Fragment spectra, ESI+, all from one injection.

{"id": "S1", "selected_ion_mz": 278.0768, "precursor_charge": "1+", "peaks": [[97.0364, 6], [131.0820, 4], [143.0639, 3], [143.1124, 3], [158.0703, 6, "C9H8N3+"], [159.0547, 3], [186.0657, 30, "C10H8N3O+ (C2H4O4 lost)"], [187.0700, 4], [214.0612, 38, "C11H8N3O2+ (CH2O2 + H2O lost)"], [215.0626, 5], [232.0694, 6], [242.0552, 100, "C12H8N3O3+ (2 H2O lost)"], [243.0562, 13], [260.0662, 17, "C12H10N3O4+ (H2O lost)"], [278.0783, 85, "C12H12N3O5+ (precursor)"]]}
Call: Ion C12H12N3O5+, likely [M+H]+ of C12H11N3O5; structure open. Estimated probability 0.84. Elutes at 0.6 min.

{"id": "S2", "selected_ion_mz": 283.0923, "precursor_charge": "1+", "peaks": [[84.0438, 39, "C4H6NO+"], [84.0770, 10], [84.9639, 6], [95.0338, 5, "C2H7O4+"], [100.0758, 6, "C5H10NO+"], [130.0053, 5], [130.0496, 55, "C5H8NO3+"], [131.0518, 10], [136.0376, 8], [150.0772, 5], [154.0493, 100, "C7H8NO3+"], [155.0506, 10], [190.0471, 5], [199.0157, 5], [202.0395, 20], [208.0529, 6], [248.0599, 20], [265.1258, 5], [266.0199, 5], [266.0650, 46, "C12H12NO6+ (NH3 lost)"], [267.0643, 5], [283.0911, 46, "C12H15N2O6+ (precursor)"]]}
Call: Ion C12H15N2O6+, likely [M+H]+ of C12H14N2O6; structure open. Class: Carboxylic acids and derivatives. Estimated probability 0.94. Elutes at 0.6 min.
Candidates for C12H14N2O6 [M+H]+, with the chance of each: NC(CCC(=O)Nc1ccc(O)c(C(=O)O)c1)C(=O)O, p=0.06 | NC(CCC(=O)Nc1cc(C(=O)O)ccc1O)C(=O)O (in silico), p=0.04 | not listed, p=0.90

{"id": "S3", "selected_ion_mz": 345.0713, "precursor_charge": "1+", "peaks": [[86.0946, 2], [130.0890, 2], [157.0841, 2], [179.0594, 6, "C12H7N2+"], [185.1602, 3], [207.0541, 11, "C13H7N2O+"], [208.0594, 2], [219.0519, 5], [235.0504, 11], [258.0945, 2], [262.0360, 2], [263.0432, 34], [265.0599, 3, "C15H9N2O3+ (CH4O4 lost)"], [291.0383, 30], [292.0450, 4, "C13H10NO7+ (C3H3N lost)"], [299.9958, 3], [309.0512, 61, "C16H9N2O5+ (2 H2O lost)"], [310.0549, 12], [327.0586, 59, "C16H11N2O6+ (H2O lost)"], [328.0640, 18], [343.1957, 3], [345.0705, 100, "C16H13N2O7+ (precursor)"]]}
Call: Ion C16H13N2O7+, likely [M+H]+ of C16H12N2O7; structure open. Estimated probability 0.96. Elutes at 1.0 min.

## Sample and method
Organism or sample type: Homo sapiens
Instrument: maXis
Study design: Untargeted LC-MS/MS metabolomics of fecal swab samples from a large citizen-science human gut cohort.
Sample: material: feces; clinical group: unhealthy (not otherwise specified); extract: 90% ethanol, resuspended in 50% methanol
Project: AmericanGut3K dataset
Tags: Fecal
